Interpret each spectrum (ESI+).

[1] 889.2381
85.0283 <10>, 119.0489 <4>, 147.0439 <100> C9H7O2+, 165.0540 <6> C9H9O3+, 291.0855 <4> C15H15O6+, 303.0492 <31> C15H11O7+, 309.0961 <14> C15H17O7+
Assignment: Formula C41H44O22, ion [M+H]+. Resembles camelliquercetiside C (CC1OC(OCC2OC(Oc3c(-c4ccc(O)c(O)c4)oc4cc(O)cc(O)c4c3=O)C(OC(=O)C=Cc3ccc(O)cc3)C(OC3OCC(O)C(O)C3O)C2O)C(O)C(O)C1O) but not peak for peak; possibly an isomer. Belongs to Flavonoids. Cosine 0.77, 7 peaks. Observed at 2.9 min.

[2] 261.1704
103.0541 <4>, 114.1025 <39> C5H12N3+, 115.0865 <18> C5H11N2O+, 123.1167 <3>, 131.0490 <92> C9H7O+, 201.1383 <35> C13H17N2+, 202.1224 <53> C13H16NO+, 219.1493 <4> C13H19N2O+, 244.1441 <38> C14H18N3O+, 261.1706 <100> C14H21N4O+ (precursor)
Assignment: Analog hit: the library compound | C=CC(=O)NCCCCN=C(N)N | [M+H]+ | delta +76.0313 | +C6H4. 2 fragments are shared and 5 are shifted. That gives C14H20N4O ([M+H]+). The scaffold is a hypothesis. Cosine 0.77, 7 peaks. Observed at 2.3 min.

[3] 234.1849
84.0808 <10> C5H10N+, 121.0646 <8> C8H9O+, 143.0488 <2>, 147.0802 <4> C10H11O+, 163.1116 <25> C11H15O+, 175.0751 <1>, 175.1115 <25> C12H15O+, 176.0833 <1>, 192.1380 <4> C12H18NO+, 217.1584 <8> C15H21O+, 234.1849 <100> C15H24NO+ (precursor)
Assignment: Ion C15H24NO+, likely [M+H]+ of C15H23NO; structure open. Estimated probability 0.99. Observed at 2.5 min.

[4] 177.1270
89.8725 <3>, 89.8846 <3>, 98.9998 <4>, 105.0697 <6> C8H9+, 128.9508 <5>, 131.0854 <46> C10H11+, 135.0803 <22> C9H11O+, 144.0934 <5> C11H12+•, 146.9615 <7>, 159.1163 <5> C12H15+, 160.8018 <3>, 177.1271 <100> C12H17O+ (precursor)
Assignment: The ion is C12H17O+. Estimated probability 1.00. Observed at 2.2 min.

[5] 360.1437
102.0912 <15> C5H12NO+, 123.0438 <11> C7H7O2+, 123.1166 <6> C9H15+, 146.1172 <19> C7H16NO2+, 147.0437 <4>, 159.0649 <7> C7H11O4+, 163.0750 <4> C10H11O2+, 165.0545 <4>, 190.0858 <10> C11H12NO2+, 191.0699 <39> C11H11O3+, 203.0699 <3>, 208.0965 <100> C11H14NO3+, 325.1059 <6> C19H17O5+, 360.1436 <17> C19H22NO6+ (precursor)
Assignment: The ion is C19H22NO6+. Class: Flavonoids. Estimated probability 0.99. Observed at 1.9 min.

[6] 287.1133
83.0604 <6> C4H7N2+, 108.0442 <4> C6H6NO+, 156.0113 <8>, 202.0980 <2> C11H12N3O+, 217.0614 <1> C11H9N2O3+, 230.0924 <27> C12H12N3O2+, 245.0553 <22>, 287.1133 <100> C14H15N4O3+ (precursor)
Assignment: Ion C14H15N4O3+, likely [M+H]+ of C14H14N4O3; structure open. Estimated probability 0.91. Observed at 2.6 min.
Candidates for C14H14N4O3 [M+H]+, with the chance of each: 0.14 1,3,7-trimethyl-8-phenoxypurine-2,6-dione, Cn1c(=O)c2c(nc(Oc3ccccc3)n2C)n(C)c1=O; 0.04 Cn1c(=O)c2c(nc(-c3ccccc3O)n2C)n(C)c1=O (in silico); 0.03 Cn1c(=O)c2c(nc(-c3cccc(O)c3)n2C)n(C)c1=O (in silico); 0.79 none of these

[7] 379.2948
81.0699 <12> C6H9+, 95.0854 <6> C7H11+, 109.1008 <6> C8H13+, 123.1163 <4> C9H15+, 147.0806 <10> C10H11O+, 151.0748 <6> C9H11O2+, 163.0753 <8> C10H11O2+, 171.1165 <5> C13H15+, 175.0755 <9> C11H11O2+, 175.1116 <5> C12H15O+, 194.1174 <6> C11H16NO2+, 203.1069 <5> C13H15O2+, 227.1789 <8>, 245.1889 <13> C17H25O+, 255.1736 <8>, 273.1842 <13>, 290.2103 <10> C18H28NO2+, 344.2578 <46> C22H34NO2+, 361.2844 <100> C22H37N2O2+, 362.2690 <6> C22H36NO3+, 379.2947 <50> C22H39N2O3+ (precursor)
Assignment: Ion C22H39N2O3+, likely [M+H]+ of C22H38N2O3; structure open. Estimated probability 0.90. Observed at 3.6 min.

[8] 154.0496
112.0391 <39> C5H6NO2+, 140.0340 <100> C6H6NO3+, 154.0498 <11> C7H8NO3+ (precursor)
Assignment: Ion C7H8NO3+, likely [M+H]+ of C7H7NO3; structure open. Class: Pyridines and derivatives. Estimated probability 0.99. Observed at 1.4 min.
Candidates for C7H7NO3 [M+H]+, with the chance of each: 0.18 methyl 3-hydroxypyridine-2-carboxylate, COC(=O)c1ncccc1O; 0.82 none of these

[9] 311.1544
109.0447 <100> C7H6F+, 116.0493 <18>, 156.0111 <3>, 156.0773 <6>, 166.0648 <6> C12H8N+, 221.0631 <5>, 234.0711 <17> C16H9FN+, 242.0956 <5>, 247.0788 <7>, 262.1022 <65> C18H13FN+, 280.1125 <4>, 293.1439 <21> C19H18FN2+, 311.1545 <60> C19H20FN2O+ (precursor)
Assignment: C19H19FN2O, [M+H]+: N-desmethyl-citalopram or an isomer (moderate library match). CNCCCC1(c2ccc(F)cc2)OCc2cc(C#N)ccc21. Observed at 3.0 min.

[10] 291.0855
119.0490 <3> C8H7O+, 123.0438 <53> C7H7O2+, 139.0387 <100> C7H7O3+, 147.0438 <23> C9H7O2+, 161.0596 <7> C10H9O2+, 165.0544 <15> C9H9O3+, 179.0700 <5> C10H11O3+, 207.0649 <13> C11H11O4+, 291.0854 <4> C15H15O6+ (precursor)
Assignment: [M+H]+ of epicatechin (C15H14O6); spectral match. Oc1cc(O)c2c(c1)OC(c1ccc(O)c(O)c1)C(O)C2 The spectrum does not separate it from 3`,4,4`,5,7-Pentahydroxyflavan (Oc1cc(O)c2c(c1)OC(c1ccc(O)c(O)c1)CC2O). Class: Phenylpropanoids and polyketides > Flavonoids. Observed at 1.8 min.

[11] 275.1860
103.0538 <3>, 114.1024 <13> C5H12N3+, 115.0865 <6> C5H11N2O+, 128.1181 <13> C6H14N3+, 129.1019 <20> C6H13N2O+, 131.0489 <70> C9H7O+, 144.0805 <9> C10H10N+, 201.1383 <36> C13H17N2+, 202.1223 <78> C13H16NO+, 219.1490 <16> C13H19N2O+, 244.1440 <12> C14H18N3O+, 258.1599 <16> C15H20N3O+, 275.1860 <100> C15H23N4O+ (precursor)
Assignment: Ion C15H23N4O+, likely [M+H]+ of C15H22N4O; structure open. Class: Cinnamic acids and derivatives. Estimated probability 0.92. Observed at 2.4 min.
Candidates for C15H22N4O [M+H]+, with the chance of each: 0.19 CNC(=N)NCCCCNC(=O)C=Cc1ccccc1 (in silico); 0.81 none of these

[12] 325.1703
109.0447 <80> C7H6F+ fluorobenzyl, 116.0493 <12> C8H6N+, 156.0807 <3> C11H10N+, 166.0649 <6> C12H8N+, 221.0629 <3>, 234.0710 <13>, 235.0919 <2> C17H12F+, 242.0959 <4>, 247.0787 <6>, 262.1021 <48> C18H13FN+, 280.1127 <4> C18H15FNO+, 307.1596 <5> C20H20FN2+, 325.1703 <100> C20H22FN2O+ (precursor)
Assignment: Putatively Citalopram (C20H21FN2O, [M+H]+): CN(C)CCCC1(c2ccc(F)cc2)OCc2cc(C#N)ccc21. Observed at 3.1 min.

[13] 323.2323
84.0807 <12> C5H10N+, 130.0861 <24> C6H12NO2+, 131.0851 <4> C10H11+, 135.0800 <3>, 147.1126 <41> C6H15N2O2+, 177.1272 <100> C12H17O+, 323.2313 <4> C18H31N2O3+ (precursor)
Assignment: Tentative composition C18H31N2O3+. Class: Carboxylic acids and derivatives. Estimated probability 0.57. Observed at 2.3 min.

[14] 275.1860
89.1073 <5> C4H13N2+, 103.0539 <4> C8H7+, 114.1024 <22> C5H12N3+, 115.0866 <4> C5H11N2O+, 128.1180 <36> C6H14N3+, 129.1021 <15> C6H13N2O+, 131.0490 <85> C9H7O+, 144.0806 <6> C10H10N+, 201.1383 <33> C13H17N2+, 202.1223 <72> C13H16NO+, 219.1491 <17> C13H19N2O+, 244.1441 <12> C14H18N3O+, 258.1595 <15> C15H20N3O+, 275.1860 <100> C15H23N4O+ (precursor)
Assignment: Ion C15H23N4O+, likely [M+H]+ of C15H22N4O; structure open. Class: Cinnamic acids and derivatives. Estimated probability 0.92. Observed at 2.0 min.
Candidates for C15H22N4O [M+H]+, with the chance of each: 0.19 CNC(=N)NCCCCNC(=O)C=Cc1ccccc1 (in silico); 0.81 none of these

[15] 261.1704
103.0540 <7> C8H7+, 114.1024 <64> C5H12N3+, 115.0864 <10> C5H11N2O+, 120.0806 <8>, 131.0490 <100> C9H7O+, 201.1382 <31> C13H17N2+, 202.1223 <43> C13H16NO+, 219.1487 <3> C13H19N2O+, 244.1441 <36> C14H18N3O+, 261.1705 <99> C14H21N4O+ (precursor)
Assignment: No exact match. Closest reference: Coumaroyl agmatine, NC(N)=NCCCCNC(=O)C=Cc1ccc(O)cc1 ([M+H]+ 277.1659), shifted by -15.9949 (-O). 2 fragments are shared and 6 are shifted. Formula C14H20N4O, [M+H]+. The formula is firmer than the structure. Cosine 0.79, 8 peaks. Observed at 1.9 min.

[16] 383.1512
258.1268 <3>, 259.1350 <16> C19H17N+•, 266.0720 <3>, 267.0805 <17> C17H14ClN+•, 279.0815 <3>, 280.0875 <4> C18H15ClN+, 281.0956 <7>, 282.1035 <5> C18H17ClN+, 294.1038 <14> C19H17ClN+, 337.1095 <83> C20H18ClN2O+, 339.1623 <3> C21H24ClN2+, 383.1515 <100> C22H24ClN2O2+ (precursor)
Assignment: Ion C22H24ClN2O2+, likely [M+H]+ of C22H23ClN2O2; structure open. Class: Benzazepines. Estimated probability 1.00. Observed at 3.7 min.

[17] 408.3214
81.0699 <2> C6H9+, 83.0603 <3> C4H7N2+, 93.0697 <1>, 95.0602 <24> C5H7N2+, 95.0851 <1>, 112.0867 <35> C5H10N3+, 113.0707 <9> C5H9N2O+, 121.1009 <3> C9H13+, 139.1115 <2> C9H15O+, 279.1692 <2> C15H23N2O3+, 379.2950 <2> C22H39N2O3+, 390.3108 <1> C23H40N3O2+, 391.2949 <7> C23H39N2O3+, 408.3214 <100> C23H42N3O3+ (precursor)
Assignment: Ion C23H42N3O3+, likely [M+H]+ of C23H41N3O3; structure open. Class: Fatty Acyls. Estimated probability 0.82. Observed at 3.1 min.
Candidates for C23H41N3O3 [M+H]+, with the chance of each: 0.11 O=C(O)CCCCCCCCCCCCCCCCC(=O)NCCc1cnc[nH]1 (in silico); 0.09 CCCCCCCCCCCCCCCCC(=O)NC(Cc1ncc[nH]1)C(=O)O; 0.03 2-(heptadecanoylamino)-3-(1H-imidazol-5-yl)propanoic acid, CCCCCCCCCCCCCCCCC(=O)NC(Cc1cnc[nH]1)C(=O)O (in silico); 0.77 none of these

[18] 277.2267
84.0808 <100> C5H10N+, 127.1228 <48> C7H15N2+, 159.0804 <3>, 161.0959 <47> C11H13O+, 203.1427 <3>, 234.1850 <7> C15H24NO+, 260.2003 <10> C17H26NO+, 277.2267 <64> C17H29N2O+ (precursor)
Assignment: The ion is C17H29N2O+. Estimated probability 0.97. Observed at 2.1 min.

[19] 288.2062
95.0602 <19> C5H7N2+, 112.0868 <100> C5H10N3+, 128.0703 <13>, 138.1026 <5> C7H12N3+, 156.0659 <4>, 174.0751 <3>, 177.1272 <77> C12H17O+, 288.2064 <6> C17H26N3O+ (precursor)
Assignment: Ion C17H26N3O+, likely [M+H]+ of C17H25N3O; structure open. Estimated probability 0.87. Observed at 2.1 min.

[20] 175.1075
84.0444 <55> C4H6NO+, 112.0754 <4>, 116.0704 <19> C5H10NO2+, 118.0861 <5> C5H12NO2+, 129.1020 <31> C6H13N2O+, 130.0497 <21> C5H8NO3+, 130.0862 <5> C6H12NO2+, 130.0974 <7>, 151.9374 <4>, 158.0811 <100> C7H12NO3+, 175.1071 <12> C7H15N2O3+ (precursor)
Assignment: Ion C7H15N2O3+, likely [M+H]+ of C7H14N2O3; structure open. Class: Carboxylic acids and derivatives. Estimated probability 1.00. Observed at 0.4 min.
Candidates for C7H14N2O3 [M+H]+, with the chance of each: 0.19 Theanine, CCNC(=O)CCC(N)C(=O)O; 0.81 none of these

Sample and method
Organism: Homo sapiens
Acquired on: Q Exactive
Clinical group: no disease reported
Method: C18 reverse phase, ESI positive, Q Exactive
Extract: methanol-water (1:1)
Material: tooth powder
Study: phase2 1000 teeth
MassIVE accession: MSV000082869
